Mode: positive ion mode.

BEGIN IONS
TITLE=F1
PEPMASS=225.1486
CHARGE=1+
57.071 4
81.070 2
83.050 13 C5H7O+ (C8H14O2 lost)
93.070 2
95.049 3
97.065 6 C6H9O+ (C7H12O2 lost)
107.086 3
121.101 5 C9H13+ (C4H8O3 lost)
123.081 10 C8H11O+ (C5H10O2 lost)
125.060 55 C7H9O2+ (C6H12O lost)
135.117 4
139.075 3
145.101 6 C11H13+ (C2H8O3 lost)
151.075 24 C9H11O2+ (C4H10O lost)
163.112 100 C11H15O+ (C2H6O2 lost)
181.122 9 C11H17O2+ (C2H4O lost)
207.138 5 C13H19O2+ (H2O lost)
225.148 15 C13H21O3+ precursor
END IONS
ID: Ion formula C13H21O3+; adduct and structure open. Confidence 1.00. Retention 252 s.

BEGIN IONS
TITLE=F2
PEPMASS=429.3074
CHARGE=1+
65.882 2
67.901 2
82.972 2
86.097 100 C5H12N+
91.058 3
151.057 2
199.180 33 C11H23N2O+
203.139 13 C9H19N2O3+
224.286 3
227.176 15 C12H23N2O2+
414.342 2
END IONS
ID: Ion C21H41N4O5+, likely [M+H]+ of C21H40N4O5; structure open. Confidence 0.97. Retention 296 s.

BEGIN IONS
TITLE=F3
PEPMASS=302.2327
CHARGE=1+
55.041 6
55.973 6
57.071 8 C4H9+
74.097 100 C4H12N+
86.097 13 C5H12N+
141.948 5
232.955 5
250.949 9
END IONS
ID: Ion formula C16H32NO4+; adduct and structure open. Confidence 0.95. Retention 240 s.

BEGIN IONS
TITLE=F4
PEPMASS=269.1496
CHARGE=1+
76.875 2
80.007 2
84.081 100 C5H10N+ (C8H11NO4 lost)
178.122 13 C11H16NO+ (C2H5NO3 lost)
205.134 17 C12H17N2O+ (CH2O2 + H2O lost)
223.144 28 C12H19N2O2+ (CH2O2 lost)
224.271 3
269.150 3 C13H21N2O4+ precursor
END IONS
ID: Ion C13H21N2O4+, likely [M+H]+ of C13H20N2O4; structure open. Confidence 0.92. Retention 274 s.
Candidates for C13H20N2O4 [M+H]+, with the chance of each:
C#CC1CCOC1C(=O)NCCCCC(N)C(=O)O 0.10
not listed 0.90

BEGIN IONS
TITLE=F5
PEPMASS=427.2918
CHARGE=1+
70.066 100 C4H8N+
72.081 21 C4H10N+
86.097 24 C5H12N+
169.134 23 C9H17N2O+
183.149 47 C10H19N2O+
197.129 29 C10H17N2O2+
211.144 29 C11H19N2O2+
231.170 12 C11H23N2O3+ (C10H16N2O2 lost)
239.874 4
297.069 3
303.333 6
310.212 4
328.222 25
373.108 4
389.735 3
END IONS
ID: Ion C21H39N4O5+, likely [M+H]+ of C21H38N4O5; structure open. Confidence 0.98. Retention 262 s.

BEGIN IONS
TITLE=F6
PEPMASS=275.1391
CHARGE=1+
89.895 4
197.083 4
200.095 6
212.107 24 C14H14NO+ (CH5NO2 lost)
213.065 3
214.109 3
224.095 3
225.029 3
227.083 4 C13H11N2O2+ (C2H8O lost)
228.089 48 C13H12N2O2+•
229.097 42 C13H13N2O2+ (C2H6O lost)
229.133 14 C14H17N2O+ (CH2O2 lost)
239.117 7
240.103 5 C15H14NO2+ (H2O + NH3 lost)
241.096 4
242.105 65 C14H14N2O2+•
257.128 100 C15H17N2O2+ (H2O lost)
275.139 19 C15H19N2O3+ precursor
END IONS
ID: Ion C15H19N2O3+, likely [M+H]+ of C15H18N2O3; structure open. Confidence 0.94. Retention 293 s.

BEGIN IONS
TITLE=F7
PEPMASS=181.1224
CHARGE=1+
57.071 19 C4H9+ (C7H8O2 lost)
59.050 2
79.055 3
81.034 3
81.070 3
83.050 26 C5H7O+ (C6H10O lost)
93.070 3
95.050 9 C6H7O+ (C5H10O lost)
97.065 13 C6H9O+ (C5H8O lost)
105.070 2
107.086 6 C8H11+ (C3H6O2 lost)
121.065 2
121.101 9 C9H13+ (C2H4O2 lost)
125.060 59 C7H9O2+ (C4H8 lost)
135.117 5 C10H15+ (CH2O2 lost)
145.101 8 C11H13+ (2 H2O lost)
163.112 100 C11H15O+ (H2O lost)
181.122 36 C11H17O2+ precursor
END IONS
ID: Ion C11H17O2+, likely [M+H]+ of C11H16O2; structure open. Confidence 0.95. Retention 290 s.
Candidates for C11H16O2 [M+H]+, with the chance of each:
3-methyl-1-(7-oxabicyclo[2.2.1]heptan-2-yl)but-2-en-1-one, CC(C)=CC(=O)C1CC2CCC1O2 0.10
2,2-dimethyl-5,6,7,8-tetrahydro-3H-chromen-4-one, CC1(C)CC(=O)C2=C(CCCC2)O1 0.06
CC(C)=CC(=O)CC1CCCC1=O (in silico) 0.03
not listed 0.81

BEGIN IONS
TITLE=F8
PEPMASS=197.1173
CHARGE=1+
83.050 26 C5H7O+ (C6H10O2 lost)
93.070 15 C7H9+ (C4H8O3 lost)
95.050 69 C6H7O+ (C5H10O2 lost)
95.086 13 C7H11+ (C4H6O3 lost)
97.065 20 C6H9O+ (C5H8O2 lost)
109.102 26 C8H13+ (C3H4O3 lost)
111.044 28 C6H7O2+ (C5H10O lost)
121.101 13 C9H13+ (C2H4O3 lost)
123.044 29 C7H7O2+ (C4H10O lost)
123.081 13 C8H11O+ (C3H6O2 lost)
125.060 56 C7H9O2+ (C4H8O lost)
133.102 21 C10H13+ (CH2O2 + H2O lost)
137.096 100 C9H13O+ (C2H4O2 lost)
141.055 22 C7H9O3+ (C4H8 lost)
151.112 15 C10H15O+ (CH2O2 lost)
161.096 66 C11H13O+ (2 H2O lost)
179.107 38 C11H15O2+ (H2O lost)
197.117 60 C11H17O3+ precursor
END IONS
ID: Level 3: related to the [M+H-H2O]+ ion of Dihydrojasmonic Acid, CCCCCC1C(=O)CCC1CC(=O)O, with +O -CH2 (+1.9793 Da). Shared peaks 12, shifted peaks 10. That gives C11H17O3+. The link is tentative. Retention 224 s.

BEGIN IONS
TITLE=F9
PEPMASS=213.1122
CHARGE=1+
79.055 5 C6H7+ (C5H10O4 lost)
88.076 9
93.070 8 C7H9+ (C4H8O4 lost)
105.070 6 C8H9+ (C3H8O4 lost)
107.086 69 C8H11+ (C3H6O4 lost)
119.086 14 C9H11+ (C2H6O4 lost)
121.101 34 C9H13+ (C2H4O4 lost)
123.081 9 C8H11O+ (C3H6O3 lost)
131.085 11 C10H11+ (CH6O4 lost)
135.080 13 C9H11O+ (C2H6O3 lost)
147.080 16 C10H11O+ (CH6O3 lost)
149.096 39 C10H13O+ (CH2O2 + H2O lost)
153.091 15 C9H13O2+ (C2H4O2 lost)
159.081 6 C11H11O+ (3 H2O lost)
165.091 15 C10H13O2+ (CH4O2 lost)
177.091 47 C11H13O2+ (2 H2O lost)
195.101 13 C11H15O3+ (H2O lost)
213.112 100 C11H17O4+ precursor
END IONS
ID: Ion C11H17O4+, likely [M+H]+ of C11H16O4; structure open. Confidence 0.90. Retention 233 s.

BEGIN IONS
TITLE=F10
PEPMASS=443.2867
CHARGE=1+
63.901 3
70.066 100 C4H8N+
74.060 10 C3H8NO+
86.097 25 C5H12N+
132.102 3
171.113 14 C8H15N2O2+
183.149 13 C10H19N2O+
187.144 6 C9H19N2O2+
199.108 22 C9H15N2O3+
211.144 12
215.140 7 C10H19N2O3+
233.149 14
303.306 6
303.346 6
312.191 7
330.203 19 C15H28N3O5+ (C6H11NO lost)
443.285 3 C21H39N4O6+ precursor
END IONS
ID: Ion C21H39N4O6+, likely [M+H]+ of C21H38N4O6; structure open. Confidence 0.99. Retention 283 s.

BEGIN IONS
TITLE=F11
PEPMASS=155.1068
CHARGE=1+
51.941 4
57.034 8 C3H5O+ (C6H10O lost)
67.055 27 C5H7+ (C4H8O2 lost)
72.938 19
81.071 8 C6H9+ (C3H6O2 lost)
90.948 8
95.049 5 C6H7O+ (C3H8O lost)
95.086 9 C7H11+ (C2H4O2 lost)
99.045 4
109.065 4 C7H9O+ (C2H6O lost)
109.102 100 C8H13+ (CH2O2 lost)
113.964 21
116.966 7
131.972 10
131.983 7
137.096 12 C9H13O+ (H2O lost)
149.962 4
155.107 24 C9H15O2+ precursor
END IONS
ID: Ion C9H15O2+, likely [M+H]+ of C9H14O2; structure open. Confidence 0.93. Retention 264 s.

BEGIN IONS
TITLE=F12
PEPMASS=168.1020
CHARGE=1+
70.066 6 C4H8N+ (C5H6O2 lost)
94.066 26 C6H8N+ (C3H6O2 lost)
95.086 15 C7H11+ (C2H3NO2 lost)
105.070 6 C8H9+ (CH5NO2 lost)
107.086 8 C8H11+ (CH3NO2 lost)
112.076 7 C6H10NO+ (C3H4O lost)
116.966 33
122.096 18 C8H12N+ (CH2O2 lost)
123.081 100 C8H11O+ (CH3NO lost)
124.076 22 C7H10NO+ (C2H4O lost)
139.982 29
140.107 14 C8H14NO+ (CO lost)
144.962 13
150.092 14 C9H12NO+ (H2O lost)
151.075 13 C9H11O2+ (NH3 lost)
154.970 8
162.990 7
168.102 39 C9H14NO2+ precursor
END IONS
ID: Ion formula C9H14NO2+; adduct and structure open. Confidence 0.99. Retention 296 s.

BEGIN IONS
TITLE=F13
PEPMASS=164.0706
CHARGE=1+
80.946 4
81.945 6
91.055 17 C7H7+ (C2H3NO2 lost)
93.070 40 C7H9+ (C2HNO2 lost)
95.049 4 C6H7O+ (C3H3NO lost)
108.081 59 C7H10N+ (C2O2 lost)
116.966 7
117.967 8
118.065 3 C8H8N+ (CH2O2 lost)
119.050 7 C8H7O+ (CH3NO lost)
120.081 3 C8H10N+ (CO2 lost)
121.065 4 C8H9O+ (HNCO lost)
122.060 4 C7H8NO+ (C2H2O lost)
136.076 37 C8H10NO+ (CO lost)
139.982 7
140.982 24
149.047 3
164.071 100 C9H10NO2+ precursor
END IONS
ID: Ion formula C9H10NO2+; adduct and structure open. Confidence 1.00. Retention 227 s.

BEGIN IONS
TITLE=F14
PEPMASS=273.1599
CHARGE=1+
89.015 6
124.829 5
200.106 6
200.883 6
214.110 11 C13H14N2O+•
218.867 7
225.116 13 C15H15NO+•
226.127 12
227.119 14 C14H15N2O+ (C2H6O lost)
238.124 8 C16H16NO+ (H2O + NH3 lost)
241.133 6
242.141 95 C15H18N2O+•
243.149 53 C15H19N2O+ (CH2O lost)
244.121 9
253.268 6
255.814 6
258.137 9
273.160 100 C16H21N2O2+ precursor
END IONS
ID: Ion C16H21N2O2+, likely [M+H]+ of C16H20N2O2; structure open. Confidence 0.93. Retention 258 s.

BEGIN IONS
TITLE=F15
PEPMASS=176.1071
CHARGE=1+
67.055 3 C5H7+ (C6H7NO lost)
79.055 4 C6H7+ (C5H7NO lost)
91.055 4 C7H7+ (C4H7NO lost)
94.066 2
105.070 4 C8H9+ (C3H5NO lost)
106.065 2
107.086 21 C8H11+ (C3H3NO lost)
108.045 2
108.081 4 C7H10N+ (C4H4O lost)
119.086 2
120.081 2
121.101 3 C9H13+ (C2HNO lost)
131.086 14 C10H11+ (CH3NO lost)
133.089 10
146.096 3 C10H12N+ (CH2O lost)
148.112 65 C10H14N+ (CO lost)
161.083 5
176.107 100 C11H14NO+ precursor
END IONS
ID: Ion formula C11H14NO+; adduct and structure open. Confidence 0.99. Retention 296 s.

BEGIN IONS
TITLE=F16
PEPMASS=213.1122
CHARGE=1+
88.076 9
93.070 5 C7H9+ (C4H8O4 lost)
105.070 5 C8H9+ (C3H8O4 lost)
107.086 60 C8H11+ (C3H6O4 lost)
119.086 13 C9H11+ (C2H6O4 lost)
121.101 30 C9H13+ (C2H4O4 lost)
123.080 6 C8H11O+ (C3H6O3 lost)
131.085 7 C10H11+ (CH6O4 lost)
135.081 11 C9H11O+ (C2H6O3 lost)
147.080 14 C10H11O+ (CH6O3 lost)
149.096 35 C10H13O+ (CH2O2 + H2O lost)
153.091 8 C9H13O2+ (C2H4O2 lost)
159.081 5 C11H11O+ (3 H2O lost)
165.091 9 C10H13O2+ (CH4O2 lost)
167.106 5 C10H15O2+ (CH2O2 lost)
177.091 40 C11H13O2+ (2 H2O lost)
195.102 9 C11H15O3+ (H2O lost)
213.112 100 C11H17O4+ precursor
END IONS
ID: Ion C11H17O4+, likely [M+H]+ of C11H16O4; structure open. Confidence 0.90. Retention 263 s.

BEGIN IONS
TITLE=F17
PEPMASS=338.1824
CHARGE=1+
50.023 1
53.968 1
136.062 100 C5H6N5+
277.974 2
302.160 4
320.171 13
338.182 13 C15H24N5O4+ precursor
END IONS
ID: Ion C15H24N5O4+, likely [M+H]+ of C15H23N5O4; structure open. Confidence 0.98. Retention 239 s.

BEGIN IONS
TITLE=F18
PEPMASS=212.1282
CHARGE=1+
107.086 5 C8H11+ (C3H7NO3 lost)
108.081 1
123.081 3
124.076 11 C7H10NO+ (C4H8O2 lost)
131.086 4
133.089 1
136.076 2
138.091 2
148.112 25 C10H14N+ (CH2O2 + H2O lost)
150.091 1
151.099 10
152.107 5 C9H14NO+ (C2H4O2 lost)
161.084 2
167.094 1
168.102 5 C9H14NO2+ (C2H4O lost)
176.107 100 C11H14NO+ (2 H2O lost)
194.117 3
212.128 7 C11H18NO3+ precursor
END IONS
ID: Ion C11H18NO3+, likely [M+H]+ of C11H17NO3; structure open. Confidence 0.97. Retention 299 s.

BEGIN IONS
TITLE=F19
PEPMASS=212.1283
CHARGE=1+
70.066 7 C4H8N+ (C7H10O3 lost)
94.066 15 C6H8N+ (C5H10O3 lost)
95.086 6 C7H11+ (C4H7NO3 lost)
96.081 8 C6H10N+ (C5H8O3 lost)
122.097 14 C8H12N+ (C3H6O3 lost)
123.080 51 C8H11O+ (C3H7NO2 lost)
124.076 100 C7H10NO+ (C4H8O2 lost)
138.092 19 C8H12NO+ (C3H6O2 lost)
140.107 9 C8H14NO+ (C3H4O2 lost)
150.092 24 C9H12NO+ (C2H6O2 lost)
166.124 8 C10H16NO+ (CH2O2 lost)
167.094 7
168.102 75 C9H14NO2+ (C2H4O lost)
176.108 11 C11H14NO+ (2 H2O lost)
190.985 14
192.965 7
194.118 7 C11H16NO2+ (H2O lost)
212.128 12 C11H18NO3+ precursor
END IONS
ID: Ion formula C11H18NO3+; adduct and structure open. Confidence 0.98. Retention 260 s.

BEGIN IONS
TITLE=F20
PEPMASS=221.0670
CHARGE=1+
57.034 2 C3H5O+ (C6H4N4O2 lost)
73.047 8
91.058 12
105.045 9 C6H5N2+ (C3H4N2O3 lost)
132.056 25 C7H6N3+ (C2H3NO3 lost)
138.030 1 C5H4N3O2+ (C4H5NO lost)
158.035 4
159.067 1 C8H7N4+ (CH2O3 lost)
160.051 61 C8H6N3O+ (CH3NO2 lost)
165.041 16 C6H5N4O2+ from *c1cnc2[nH]c(=O)[nH]c(=O)c2n1
166.025 3 C6H4N3O3+ (C3H5N lost)
179.056 2 C7H7N4O2+ (C2H2O lost)
185.046 6 C9H5N4O+ (2 H2O lost)
186.030 37
193.072 1 C8H9N4O2+ (CO lost)
194.057 1 C8H8N3O3+ (HCN lost)
203.056 100 C9H7N4O2+ (H2O lost)
221.067 85 C9H9N4O3+ precursor
END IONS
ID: [M+H]+, C9H8N4O3, CCC(=O)c1cnc2[nH]c(=O)[nH]c(=O)c2n1, 6-propionylpteridine-2,4(1H,3H)-dione [level 2]. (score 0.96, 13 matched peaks). Retention 227 s.

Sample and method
Organism: Synechococcus elongatus PCC 6301
Mass spectrometer: Q Exactive HF
Method: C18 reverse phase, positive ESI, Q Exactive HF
Extract: solid-phase extraction of supernatant
Material: culture supernatant (SPE)
Project: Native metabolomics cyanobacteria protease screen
